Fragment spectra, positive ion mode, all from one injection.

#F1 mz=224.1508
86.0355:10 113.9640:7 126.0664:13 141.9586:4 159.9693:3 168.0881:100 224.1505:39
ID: C10H18N5O+; most likely C10H17N5O as [M+H]+. No structure assigned. Likely class: Triazines. Observed at 260 s.
Peaks: 126.0664: C5H8N3O+ loss of C5H10N2; 168.0881: C6H10N5O+ loss of C4H8; 224.1505: C10H18N5O+ (precursor)
Possible structures for C10H17N5O [M+H]+ (probability): CC(C)(C)Nc1nc(NC2CC2)nc(=O)[nH]1: 33%; C=CCOc1nc(N)nc(NC(C)(C)C)n1 (in silico): 10%; not listed: 57%

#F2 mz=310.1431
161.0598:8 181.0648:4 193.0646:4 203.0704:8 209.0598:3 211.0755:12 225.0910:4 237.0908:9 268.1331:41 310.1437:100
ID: The ion is C19H20NO3+. Likely class: Morphinans. Observed at 287 s.
Peaks: 161.0598: C10H9O2+; 181.0648: C13H9O+; 193.0646: C14H9O+; 203.0704: C12H11O3+; 209.0598: C14H9O2+; 211.0755: C14H11O2+ loss of C5H9NO; 225.0910: C15H13O2+ loss of C4H7NO; 237.0908: C16H13O2+ loss of C3H7NO; 268.1331: C17H18NO2+ loss of C2H2O; 310.1437: C19H20NO3+ (precursor)
Possible structures for C19H21NO4 [M+H-H2O]+ (probability): 3-Monoacetylmorphine, CC(=O)Oc1ccc2c3c1OC1C(O)C=CC4C(C2)N(C)CCC341: 44%; not listed: 56%

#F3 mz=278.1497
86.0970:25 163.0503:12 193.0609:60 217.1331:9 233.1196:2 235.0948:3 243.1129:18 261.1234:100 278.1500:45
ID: The ion is C14H20N3O3+. Observed at 289 s.
Peaks: 86.0970: C5H12N+; 163.0503: C8H7N2O2+; 193.0609: C9H9N2O3+ loss of C5H11N; 217.1331: C13H17N2O+ loss of CH3NO2; 243.1129: C14H15N2O2+ loss of H2O + NH3; 261.1234: C14H17N2O3+ loss of NH3; 278.1500: C14H20N3O3+ (precursor)

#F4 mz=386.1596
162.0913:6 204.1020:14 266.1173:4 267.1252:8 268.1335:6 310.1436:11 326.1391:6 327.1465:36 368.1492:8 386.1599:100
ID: C21H24NO6+; most likely C21H23NO6 as [M+H]+. No structure assigned. Likely class: Morphinans. Observed at 293 s.
Peaks: 162.0913: C10H12NO+; 204.1020: C12H14NO2+; 266.1173: C17H16NO2+; 267.1252: C17H17NO2+•; 268.1335: C17H18NO2+; 310.1436: C19H20NO3+ loss of C2H4O3; 326.1391: C19H20NO4+ loss of C2H4O2; 327.1465: C19H21NO4+•; 368.1492: C21H22NO5+ loss of H2O; 386.1599: C21H24NO6+ (precursor)

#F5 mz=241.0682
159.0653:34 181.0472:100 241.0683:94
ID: Best structure, with high confidence: triacetin, CC(=O)OCC(COC(C)=O)OC(C)=O (C9H14O6, [M+Na]+). Likely class: Glycerolipids. Observed at 295 s.
Peaks: 159.0653: C7H11O4+ loss of C2H3NaO2; 181.0472: C7H10NaO4+ loss of C2H4O2; 241.0683: C9H14NaO6+ (precursor)
Possible structures for C9H14O6 [M+Na]+ (probability): triacetin, CC(=O)OCC(COC(C)=O)OC(C)=O: 91%; not listed: 9%

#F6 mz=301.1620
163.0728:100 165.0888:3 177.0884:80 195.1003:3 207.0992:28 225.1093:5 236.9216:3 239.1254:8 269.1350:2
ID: C11H21N6O4+; most likely C11H20N6O4 as [M+H]+. No structure assigned. Observed at 298 s.
Peaks: 177.0884: C6H13N2O4+; 207.0992: C8H11N6O+ loss of C3H10O3; 225.1093: C8H13N6O2+ loss of C3H8O2; 239.1254: C9H15N6O2+ loss of C2H6O2
Possible structures (probability): COCNc1nc(N(CO)COC)nc(N(CO)COC)n1 as [M+H-H2O]+: 18%; COCNc1nc(NC(C)=O)nc(N(COC)COC)n1 as [M+H]+: 7%; COCN(CO)c1nc(NCO)nc(N(COC)COC)n1 as [M+H-H2O]+: 6%; COCNc1nc(N(C)COC)nc(N(C=O)COC)n1 as [M+H]+: 4%; not listed: 65%

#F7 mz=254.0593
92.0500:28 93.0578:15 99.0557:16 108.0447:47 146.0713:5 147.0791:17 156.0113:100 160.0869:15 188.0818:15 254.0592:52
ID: The ion is C10H12N3O3S+. Likely class: Benzene and substituted derivatives. Observed at 309 s.
Peaks: 92.0500: C6H6N+; 93.0578: C6H7N+•; 99.0557: C4H7N2O+; 108.0447: C6H6NO+; 146.0713: C8H8N3+; 147.0791: C8H9N3+•; 156.0113: C6H6NO2S+ loss of C4H6N2O; 160.0869: C9H10N3+ loss of CH2O3S; 188.0818: C10H10N3O+ loss of H2O2S; 254.0592: C10H12N3O3S+ (precursor)

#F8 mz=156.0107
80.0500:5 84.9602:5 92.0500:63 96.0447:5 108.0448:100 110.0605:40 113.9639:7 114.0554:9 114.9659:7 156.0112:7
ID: The ion is C6H6NO2S+. Possibly formed in the source. Observed at 312 s.
Peaks: 80.0500: C5H6N+ loss of CO2S; 92.0500: C6H6N+ loss of O2S; 96.0447: C5H6NO+ loss of COS; 108.0448: C6H6NO+ loss of OS; 113.9639: C3NO2S+ loss of C3H6; 156.0112: C6H6NO2S+ (precursor)

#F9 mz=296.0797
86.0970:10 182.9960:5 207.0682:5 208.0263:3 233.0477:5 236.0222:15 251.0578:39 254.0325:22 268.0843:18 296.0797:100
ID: C13H15ClN3O3+; most likely C13H14ClN3O3 as [M+H]+. No structure assigned. Likely class: Carboxylic acids and derivatives. Observed at 316 s.
Peaks: 86.0970: C5H12N+; 182.9960: C7H4ClN2O2+; 207.0682: C11H12ClN2+ loss of C2H3NO3; 233.0477: C12H10ClN2O+ loss of CH5NO2; 236.0222: C10H7ClN3O2+ loss of C3H8O; 251.0578: C12H12ClN2O2+ loss of CH3NO; 254.0325: C10H9ClN3O3+ loss of C3H6; 268.0843: C12H15ClN3O2+ loss of CO; 296.0797: C13H15ClN3O3+ (precursor)
Possible structures for C13H14ClN3O3 [M+H]+ (probability): CC(C)C1(C)N=C(c2nccc(Cl)c2C(=O)O)NC1=O: 6%; CC(C)C1(C)N=C(c2nc(Cl)ccc2C(=O)O)NC1=O: 4%; not listed: 90%

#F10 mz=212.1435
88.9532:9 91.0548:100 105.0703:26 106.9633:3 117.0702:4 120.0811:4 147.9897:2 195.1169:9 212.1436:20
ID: The ion is C15H18N+. Likely class: Benzene and substituted derivatives. Observed at 322 s.
Peaks: 91.0548: C7H7+; 105.0703: C8H9+; 117.0702: C9H9+ loss of C6H9N; 120.0811: C8H10N+ loss of C7H8; 195.1169: C15H15+ loss of NH3; 212.1436: C15H18N+ (precursor)

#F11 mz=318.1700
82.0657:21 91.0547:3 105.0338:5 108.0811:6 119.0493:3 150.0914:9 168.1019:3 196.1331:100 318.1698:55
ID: Neutral formula C18H23NO4 ([M+H]+); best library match cocaethylene, SMILES CCOC(=O)C1C(OC(=O)c2ccccc2)CC2CCC1N2C. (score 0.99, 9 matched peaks). Observed at 341 s.
Peaks: 82.0657: C5H8N+; 91.0547: C7H7+; 105.0338: C7H5O+ benzoyl; 108.0811: C7H10N+; 119.0493: C8H7O+; 150.0914: C9H12NO+; 168.1019: C9H14NO2+; 196.1331: C11H18NO2+ (piece *C1CC2CCC(C1C(=O)OCC)N2C); 318.1698: C18H24NO4+ (precursor)

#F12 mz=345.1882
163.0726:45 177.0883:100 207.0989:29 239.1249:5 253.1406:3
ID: The ion is C13H25N6O5+. This ion alone may not settle the call. Observed at 349 s.
Peaks: 207.0989: C7H15N2O5+; 239.1249: C9H15N6O2+

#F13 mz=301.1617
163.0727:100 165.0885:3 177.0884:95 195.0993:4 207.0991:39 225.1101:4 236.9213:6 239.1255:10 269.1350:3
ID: C11H21N6O4+; most likely C11H20N6O4 as [M+H]+. No structure assigned. Observed at 352 s.
Peaks: 177.0884: C6H13N2O4+; 195.0993: C7H11N6O+; 207.0991: C8H11N6O+ loss of C3H10O3; 225.1101: C8H13N6O2+ loss of C3H8O2; 239.1255: C9H15N6O2+ loss of C2H6O2
Possible structures (probability): COCNc1nc(N(CO)COC)nc(N(CO)COC)n1 as [M+H-H2O]+: 18%; COCNc1nc(NC(C)=O)nc(N(COC)COC)n1 as [M+H]+: 7%; COCN(CO)c1nc(NCO)nc(N(COC)COC)n1 as [M+H-H2O]+: 6%; COCNc1nc(N(C)COC)nc(N(C=O)COC)n1 as [M+H]+: 4%; not listed: 65%

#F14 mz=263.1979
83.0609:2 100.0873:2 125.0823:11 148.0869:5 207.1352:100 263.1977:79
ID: C13H23N6+; most likely C13H22N6 as [M+H]+. No structure assigned. Likely class: Triazines. Observed at 385 s.
Peaks: 125.0823: C5H9N4+; 148.0869: C8H10N3+; 207.1352: C9H15N6+ loss of C4H8; 263.1977: C13H23N6+ (precursor)
Possible structures for C13H22N6 [M+H]+ (probability): CC(C)(C)Nc1nc(NC2CC2)nc(NC2CC2)n1 (in silico): 16%; C=CCNc1nc(NCC=C)nc(NC(C)(C)C)n1 (in silico): 3%; not listed: 81%

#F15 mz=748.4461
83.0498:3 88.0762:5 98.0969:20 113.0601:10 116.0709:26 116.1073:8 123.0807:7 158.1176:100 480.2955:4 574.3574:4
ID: C37H66NO14+; most likely C37H65NO14 as [M+H]+. No structure assigned. Likely class: Organooxygen compounds. Observed at 391 s.
Peaks: 88.0762: C4H10NO+; 98.0969: C6H12N+; 113.0601: C6H9O2+; 116.0709: C5H10NO2+; 116.1073: C6H14NO+; 123.0807: C8H11O+; 158.1176: C8H16NO2+; 480.2955: C26H42NO7+
Possible structures for C37H65NO14 [M+H]+ (probability): erythromycin E, CCC1OC(=O)C2COC3(CC(C)(OC)C(O)C(C)O3)OC2C(C)C(OC2OC(C)CC(N(C)C)C2O)C(C)(O)CC(C)C(=O)C(C)C(O)C1(C)O: 49%; not listed: 51%

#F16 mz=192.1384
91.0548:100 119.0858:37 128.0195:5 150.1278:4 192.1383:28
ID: The ion is C12H18NO+. Likely class: Benzene and substituted derivatives. Observed at 409 s.
Peaks: 91.0548: C7H7+; 119.0858: C9H11+ loss of C3H7NO; 192.1383: C12H18NO+ (precursor)

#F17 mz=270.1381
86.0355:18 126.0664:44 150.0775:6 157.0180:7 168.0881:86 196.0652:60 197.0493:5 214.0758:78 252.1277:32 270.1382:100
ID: C11H20N5OS+; most likely C11H19N5OS as [M+H]+. No structure assigned. Likely class: Triazines. Observed at 423 s.
Peaks: 126.0664: C5H8N3O+; 150.0775: C6H8N5+; 157.0180: C4H5N4OS+; 168.0881: C6H10N5O+; 196.0652: C7H10N5S+ loss of C4H10O; 197.0493: C7H9N4OS+ loss of C4H11N; 214.0758: C7H12N5OS+ loss of C4H8; 252.1277: C11H18N5S+ loss of H2O; 270.1382: C11H20N5OS+ (precursor)
Possible structures for C11H19N5OS [M+H]+ (probability): CS(=O)c1nc(NC2CC2)nc(NC(C)(C)C)n1: 49%; not listed: 51%

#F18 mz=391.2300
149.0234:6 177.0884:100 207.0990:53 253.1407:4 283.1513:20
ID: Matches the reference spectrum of Hexa(methoxymethyl)melamine. Formula C15H30N6O6, ion [M+H]+, structure COCN(COC)c1nc(N(COC)COC)nc(N(COC)COC)n1. (Organic nitrogen compounds > Organonitrogen compounds). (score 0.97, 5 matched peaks). Observed at 426 s.
Peaks: 253.1407: C9H21N2O6+

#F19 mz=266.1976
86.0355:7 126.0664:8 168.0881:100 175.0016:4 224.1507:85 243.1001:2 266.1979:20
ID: C13H24N5O+; most likely C13H23N5O as [M+H]+. No structure assigned. Observed at 429 s.
Peaks: 126.0664: C5H8N3O+; 168.0881: C6H10N5O+ loss of C7H14; 224.1507: C10H18N5O+ loss of C3H6; 266.1979: C13H24N5O+ (precursor)

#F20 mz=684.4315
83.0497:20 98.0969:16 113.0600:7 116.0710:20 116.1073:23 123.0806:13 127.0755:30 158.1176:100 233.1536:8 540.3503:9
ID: C36H62NO11+; most likely C36H61NO11 as [M+H]+. No structure assigned. Observed at 435 s.
Peaks: 83.0497: C5H7O+; 98.0969: C6H12N+; 113.0600: C6H9O2+; 116.0710: C5H10NO2+; 116.1073: C6H14NO+; 123.0806: C8H11O+; 127.0755: C7H11O2+; 158.1176: C8H16NO2+; 233.1536: C15H21O2+

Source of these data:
Instrument: Q Exactive
Study design: Twenty-five common xenobiotics were spiked at several amounts into coastal seawater and stored at pH 2 or pH 7 for 20 h. Samples were then extracted on PPL resin to test extraction efficiency and possible hydrolytic degradation.
Sample metadata: run type: standard; material: 25 xenobiotic standards
Title: Ocean Xenobiotoc PPL Extraction Efficiency Experiment
